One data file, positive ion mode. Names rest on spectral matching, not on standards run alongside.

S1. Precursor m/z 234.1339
229.9297 ... 3, 218.1104 ... 19, 217.1066 ... 100 = C10H17O5+ (NH3 lost), 214.9201 ... 10, 211.9548 ... 11, 211.9300 ... 9, 199.0994 ... 9, 196.9087 ... 7, 187.9296 ... 4, 179.1064 ... 19, 174.0852 ... 4, 173.0808 ... 66 = C8H13O4+ (C2H7NO lost), 163.0291 ... 4, 156.0755 ... 9, 155.9757 ... 5, 155.0700 ... 95 = C8H11O3+ (C2H9NO2 lost), 131.9754 ... 4, 129.0546 ... 20 = C6H9O3+ (C4H11NO2 lost), 128.0718 ... 8, 118.9683 ... 4, 116.9734 ... 8, 113.9650 ... 10, 112.0484 ... 4, 111.0442 ... 63 = C6H7O2+ (C4H13NO3 lost), 89.0609 ... 9, 88.0225 ... 4, 84.9602 ... 16, 83.0501 ... 7 = C5H7O+ (C5H13NO4 lost)
Call: Likely formula C10H16O5 ([M+NH4]+, ion C10H20NO5+). Class: Carboxylic acids and derivatives. Estimated probability 0.94. tR 11 s.
Ranked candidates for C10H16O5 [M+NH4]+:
  Lactone G (AA-DEG), O=C1CCCCC(=O)OCCOCCO1: 0.13
  1,2,7-trioxacyclotridecane-8,13-dione, O=C1CCCCC(=O)OOCCCCO1: 0.04
  other: 0.83

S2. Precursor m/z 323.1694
278.8532 ... 4, 276.8568 ... 2, 261.1376 ... 8, 218.1100 ... 12, 217.1068 ... 100 = C10H17O5+ (C4H10O3 lost), 199.0998 ... 9, 174.0865 ... 8, 173.0806 ... 63 = C8H13O4+ (C6H14O4 lost), 156.0747 ... 3, 155.0701 ... 46 = C8H11O3+ (C6H16O5 lost), 129.0565 ... 8, 111.0455 ... 27, 101.0612 ... 6, 89.0606 ... 2, 83.0502 ... 3
Call: The ion is C14H27O8+. Class: Fatty Acyls. Estimated probability 0.98. tR 16 s.

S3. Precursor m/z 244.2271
244.2266 ... 88 = C14H30NO2+ (precursor), 222.9743 ... 3, 199.2248 ... 12, 198.2214 ... 65 = C13H28N+ (CH2O2 lost), 192.9640 ... 3, 158.1174 ... 21 = C8H16NO2+ (C6H14 lost), 155.0701 ... 2, 128.1433 ... 12 = C8H18N+ (C6H12O2 lost), 115.0948 ... 4, 114.1278 ... 4 = C7H16N+ (C7H14O2 lost), 114.0915 ... 100 = C6H12NO+ (C8H18O lost), 83.0860 ... 4 = C6H11+ (C8H19NO2 lost)
Call: C14H30NO2+ fits the precursor and fragments; [M+H]+ of C14H29NO2. Structure not assigned. tR 19 s.

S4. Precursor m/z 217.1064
217.1061 ... 48 = C10H17O5+ (precursor), 200.9254 ... 8, 199.0962 ... 6 = C10H15O4+ (H2O lost), 198.2217 ... 2, 174.0839 ... 5, 173.0806 ... 50 = C8H13O4+ (C2H4O lost), 156.0734 ... 10, 155.0700 ... 91 = C8H11O3+ (C2H6O2 lost), 129.0545 ... 16 = C6H9O3+ (C4H8O2 lost), 128.1433 ... 4, 127.0753 ... 4 = C7H11O2+ (C3H6O3 lost), 112.0475 ... 8, 111.0442 ... 100 = C6H7O2+ (C4H10O3 lost), 101.0600 ... 9 = C5H9O2+ (C5H8O3 lost), 90.9769 ... 2, 89.0601 ... 7 = C4H9O2+ (C6H8O3 lost), 83.0860 ... 2, 83.0496 ... 12 = C5H7O+ (C5H10O4 lost), 82.9453 ... 3, 80.9483 ... 6
Call: The ion is C10H17O5+. Estimated probability 0.99. tR 19 s.

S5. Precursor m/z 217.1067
217.1059 ... 48 = C10H17O5+ (precursor), 199.0962 ... 5 = C10H15O4+ (H2O lost), 174.0839 ... 5, 173.0806 ... 42 = C8H13O4+ (C2H4O lost), 156.0734 ... 10, 155.0700 ... 86 = C8H11O3+ (C2H6O2 lost), 129.0545 ... 15 = C6H9O3+ (C4H8O2 lost), 127.0753 ... 3, 112.0475 ... 7, 111.0442 ... 100 = C6H7O2+ (C4H10O3 lost), 101.0600 ... 7 = C5H9O2+ (C5H8O3 lost), 89.0601 ... 7 = C4H9O2+ (C6H8O3 lost), 83.0496 ... 10 = C5H7O+ (C5H10O4 lost)
Call: The ion is C10H17O5+. Estimated probability 0.99. tR 40 s.

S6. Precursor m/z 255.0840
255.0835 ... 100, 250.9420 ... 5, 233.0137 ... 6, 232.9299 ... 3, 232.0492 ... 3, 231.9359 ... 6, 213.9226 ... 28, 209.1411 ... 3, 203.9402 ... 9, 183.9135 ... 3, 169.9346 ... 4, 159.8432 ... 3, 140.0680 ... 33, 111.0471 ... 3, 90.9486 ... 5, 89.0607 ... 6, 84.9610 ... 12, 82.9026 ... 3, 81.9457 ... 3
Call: Unassigned. tR 44 s.

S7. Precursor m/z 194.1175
194.1172 ... 100 = C11H16NO2+ (precursor), 173.0142 ... 2, 172.9544 ... 2, 171.9738 ... 1, 170.9753 ... 5, 149.9633 ... 3, 141.9715 ... 2, 136.0472 ... 6, 135.0439 ... 55 = C8H7O2+ (C3H9N lost), 133.0856 ... 6, 116.9666 ... 1, 111.0442 ... 4 = C6H7O2+ (C5H9N lost), 109.9600 ... 3, 107.0718 ... 3, 107.0505 ... 5, 93.0711 ... 2, 89.0601 ... 29, 87.0451 ... 2
Call: The ion is C11H16NO2+. Estimated probability 0.99. tR 50 s.

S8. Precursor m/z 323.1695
261.1378 ... 6, 218.1099 ... 11, 217.1067 ... 100 = C10H17O5+ (C4H10O3 lost), 199.0988 ... 4, 174.0865 ... 5, 173.0807 ... 52 = C8H13O4+ (C6H14O4 lost), 156.0753 ... 5, 155.0701 ... 41 = C8H11O3+ (C6H16O5 lost), 129.0548 ... 8 = C6H9O3+ (C8H18O5 lost), 111.0443 ... 20 = C6H7O2+, 101.0612 ... 5, 89.0610 ... 4, 83.0503 ... 2
Call: The ion is C14H27O8+. Estimated probability 0.98. tR 53 s.

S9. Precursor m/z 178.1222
178.1224 ... 100 = C11H16NO+ (precursor), 174.9847 ... 5, 172.9528 ... 4, 161.0722 ... 1, 155.9745 ... 4, 151.0194 ... 1, 135.0446 ... 1, 132.1027 ... 1, 121.0662 ... 3, 120.0526 ... 4, 119.0493 ... 44 = C8H7O+ (C3H9N lost), 91.0547 ... 15 = C7H7+ (C4H9NO lost), 89.0611 ... 2, 88.0220 ... 3
Call: The ion is C11H16NO+. Estimated probability 1.00. tR 84 s.

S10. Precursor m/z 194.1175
194.1173 ... 100 = C11H16NO2+ (precursor), 172.9545 ... 1, 170.9731 ... 3, 149.9630 ... 2, 149.0612 ... 1, 136.0474 ... 6, 135.0439 ... 58 = C8H7O2+ (C3H9N lost), 133.0861 ... 4, 109.9599 ... 2, 107.0494 ... 4 = C7H7O+ (C4H9NO lost), 93.0712 ... 2, 89.0610 ... 15
Call: The ion is C11H16NO2+. Estimated probability 0.99. tR 88 s.

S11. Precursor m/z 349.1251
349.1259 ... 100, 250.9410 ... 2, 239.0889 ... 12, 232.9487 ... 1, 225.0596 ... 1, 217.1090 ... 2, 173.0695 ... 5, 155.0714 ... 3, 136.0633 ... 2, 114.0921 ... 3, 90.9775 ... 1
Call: Not annotated. tR 89 s.

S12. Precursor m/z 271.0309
271.0312 ... 10 = C9H11N4O2S2+ (precursor), 158.0064 ... 3, 157.0146 ... 8, 156.0112 ... 100 = C6H6NO2S+ (piece *S(=O)(=O)c1ccc(N)cc1), 116.0277 ... 3 = C3H6N3S+ (C6H5NO2S lost), 110.0603 ... 5, 109.0478 ... 3, 108.0446 ... 34 = C6H6NO+ (C3H5N3OS2 lost), 92.0499 ... 14 = C6H6N+ (piece *c1ccc(N)cc1)
Call: sulfamethizole, C9H10N4O2S2, [M+H]+, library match (level 2). SMILES Cc1nnc(NS(=O)(=O)c2ccc(N)cc2)s1. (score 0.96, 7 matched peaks). tR 143 s.

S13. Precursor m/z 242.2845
242.2838 ... 94 = C16H36N+ (precursor), 201.2403 ... 5, 200.2371 ... 11 = C13H30N+ (C3H6 lost), 198.2214 ... 100 = C13H28N+ (C3H8 lost), 186.2211 ... 7 = C12H28N+ (C4H8 lost), 184.2056 ... 3, 142.1588 ... 11 = C9H20N+ (C7H16 lost), 128.1434 ... 13 = C8H18N+ (C8H18 lost), 116.1434 ... 3, 114.1279 ... 5 = C7H16N+ (C9H20 lost), 97.0650 ... 2, 95.0857 ... 3, 83.0860 ... 6 = C6H11+ (C10H25N lost), 81.0703 ... 2
Call: The ion is C16H36N+. Class: Organonitrogen compounds. Estimated probability 0.90. tR 144 s.

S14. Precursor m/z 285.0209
285.0203 ... 11 = C10H10ClN4O2S+ (precursor), 158.0066 ... 3, 157.0148 ... 6, 156.0112 ... 100 = C6H6NO2S+ (C4H4ClN3 lost), 130.0166 ... 3 = C4H5ClN3+ (C6H5NO2S lost), 110.0602 ... 4 = C6H8NO+ (C4H2ClN3OS lost), 109.0480 ... 2, 108.0446 ... 38 = C6H6NO+ (C4H4ClN3OS lost), 92.0499 ... 15 = C6H6N+ (C4H4ClN3O2S lost)
Call: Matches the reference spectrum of Sulfachloropyridazine. Formula C10H9ClN4O2S, ion [M+H]+, structure Nc1ccc(S(=O)(=O)Nc2ccc(Cl)nn2)cc1. Ambiguous: Sulfaclozine (Nc1ccc(S(=O)(=O)Nc2cncc(Cl)n2)cc1) fits too. (Benzenoids > Benzene and substituted derivatives). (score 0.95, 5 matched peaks). tR 153 s.

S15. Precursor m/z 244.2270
244.2267 ... 100 = C14H30NO2+ (precursor), 228.2311 ... 2, 199.2247 ... 13, 198.2214 ... 71 = C13H28N+ (CH2O2 lost), 158.1173 ... 3, 155.0701 ... 2, 128.1434 ... 14 = C8H18N+ (C6H12O2 lost), 116.1433 ... 2, 114.1279 ... 5 = C7H16N+ (C7H14O2 lost), 114.0915 ... 9 = C6H12NO+ (C8H18O lost), 109.1013 ... 2, 95.0859 ... 2, 88.0760 ... 2, 83.0860 ... 6 = C6H11+ (C8H19NO2 lost), 81.0704 ... 2
Call: Likely formula C14H29NO2 ([M+H]+, ion C14H30NO2+). Class: Carboxylic acids and derivatives. Estimated probability 0.98. tR 160 s.

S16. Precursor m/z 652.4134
635.3865 ... 2 = C28H59O15+ (NH3 lost), 177.1120 ... 17 = C8H17O4+, 134.0909 ... 5, 133.0859 ... 64 = C6H13O3+, 131.0718 ... 5, 90.0644 ... 5, 89.0602 ... 100 = C4H9O2+, 87.0446 ... 14 = C4H7O2+, 86.0974 ... 2, 86.0612 ... 5, 84.0818 ... 4
Call: Tentative: HO-PEG14-OH (C28H58O15, [M+NH4]+), OCCOCCOCCOCCOCCOCCOCCOCCOCCOCCOCCOCCOCCOCCO, or a close isomer. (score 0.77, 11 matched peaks). tR 163 s.

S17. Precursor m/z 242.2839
242.2838 ... 100 = C16H36N+ (precursor), 201.2404 ... 5, 200.2370 ... 15 = C13H30N+ (C3H6 lost), 198.2214 ... 93 = C13H28N+ (C3H8 lost), 186.2214 ... 6 = C12H28N+ (C4H8 lost), 184.2058 ... 3, 142.1588 ... 11 = C9H20N+ (C7H16 lost), 128.1433 ... 13 = C8H18N+ (C8H18 lost), 116.1435 ... 3, 114.1279 ... 5 = C7H16N+ (C9H20 lost), 83.0860 ... 6 = C6H11+ (C10H25N lost), 81.0703 ... 2
Call: The ion is C16H36N+. Class: Organonitrogen compounds. Estimated probability 0.90. tR 172 s.

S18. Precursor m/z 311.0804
311.0803 ... 100 = C12H15N4O4S+ (precursor), 246.1062 ... 4, 245.1029 ... 19 = C12H13N4O2+ (H2O2S lost), 236.0332 ... 6, 230.0791 ... 3, 218.0227 ... 12 = C6H8N3O4S+ (C6H7N lost), 173.0581 ... 4, 158.0064 ... 2, 157.0806 ... 6, 157.0147 ... 5, 156.0766 ... 88 = C6H10N3O2+ (C6H5NO2S lost), 156.0112 ... 60 = C6H6NO2S+ (C6H9N3O2 lost), 155.0687 ... 4, 154.0610 ... 3 = C6H8N3O2+ (C6H7NO2S lost), 127.0502 ... 2 = C5H7N2O2+ (C7H8N2O2S lost), 110.0602 ... 3 = C6H8NO+, 109.0479 ... 2, 108.0446 ... 32 = C6H6NO+, 92.0499 ... 16 = C6H6N+
Call: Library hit: Sulfadimethoxine; C12H14N4O4S; [M+H]+; COc1cc(NS(=O)(=O)c2ccc(N)cc2)nc(OC)n1. The spectrum does not separate it from Sulfadoxine (COc1ncnc(NS(=O)(=O)c2ccc(N)cc2)c1OC). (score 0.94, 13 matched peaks). tR 201 s.

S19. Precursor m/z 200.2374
200.2370 ... 100 = C13H30N+ (precursor), 117.1469 ... 1, 116.1435 ... 11 = C7H18N+ (C6H12 lost), 85.1017 ... 1 = C6H13+ (C7H17N lost)
Call: The ion is C13H30N+. May be an in-source fragment. Estimated probability 1.00. tR 229 s.

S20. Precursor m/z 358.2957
358.2947 ... 100 = C20H40NO4+ (precursor), 314.2973 ... 1, 313.2924 ... 14, 312.2891 ... 49 = C19H38NO2+ (CH2O2 lost), 267.2871 ... 5, 266.2838 ... 20 = C18H36N+ (C2H4O4 lost), 256.2264 ... 1, 242.2111 ... 2, 228.2318 ... 1, 184.2058 ... 2, 182.1905 ... 1, 172.1326 ... 1, 128.1428 ... 1, 121.1004 ... 1, 109.1008 ... 1, 95.0858 ... 2 = C7H11+, 95.0163 ... 3, 93.0697 ... 1, 83.0859 ... 2 = C6H11+, 81.0705 ... 2
Call: Best ion formula, uncertain: C20H40NO4+. Estimated probability 0.66. tR 261 s.

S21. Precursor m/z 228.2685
228.2683 ... 100 = C15H34N+ (precursor), 212.2369 ... 7 = C14H30N+ (CH4 lost), 144.1745 ... 1, 117.1467 ... 2, 116.1435 ... 27 = C7H18N+ (C8H16 lost), 109.1013 ... 1, 95.0859 ... 1, 85.1016 ... 2 = C6H13+ (C9H21N lost), 84.0894 ... 2, 83.0860 ... 2 = C6H11+ (C9H23N lost), 81.0704 ... 1
Call: The ion is C15H34N+. Class: Organonitrogen compounds. Estimated probability 0.98. tR 278 s.

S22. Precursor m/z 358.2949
358.2946 ... 100 = C20H40NO4+ (precursor), 337.0956 ... 1, 314.2954 ... 1, 313.2924 ... 8, 312.2892 ... 27 = C19H38NO2+ (CH2O2 lost), 284.2944 ... 1 = C18H38NO+ (C2H2O3 lost), 269.3024 ... 2, 268.2993 ... 9 = C18H38N+ (C2H2O4 lost), 267.2872 ... 2, 266.2837 ... 7 = C18H36N+ (C2H4O4 lost), 228.1955 ... 2 = C13H26NO2+ (C7H14O2 lost), 199.2248 ... 4, 198.2214 ... 19 = C13H28N+ (C7H12O4 lost), 186.2213 ... 2 = C12H28N+ (C8H12O4 lost), 184.2057 ... 1 = C12H26N+ (C8H14O4 lost), 183.1933 ... 1, 182.1901 ... 7 = C12H24N+ (C8H16O4 lost), 129.1468 ... 2, 128.1433 ... 16 = C8H18N+, 114.1277 ... 1, 112.1123 ... 1, 99.0808 ... 4 = C6H11O+, 98.0968 ... 2 = C6H12N+, 81.0704 ... 5 = C6H9+, 79.0547 ... 1
Call: The ion is C20H40NO4+. Class: Carboxylic acids and derivatives. Estimated probability 0.94. tR 284 s.

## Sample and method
Instrument: Q Exactive
Study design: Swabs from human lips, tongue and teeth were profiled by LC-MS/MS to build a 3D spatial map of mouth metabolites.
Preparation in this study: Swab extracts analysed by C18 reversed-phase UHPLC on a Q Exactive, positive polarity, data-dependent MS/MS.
Run type: standard
Method: C18 RP-UHPLC, Q Exactive, positive mode
Study: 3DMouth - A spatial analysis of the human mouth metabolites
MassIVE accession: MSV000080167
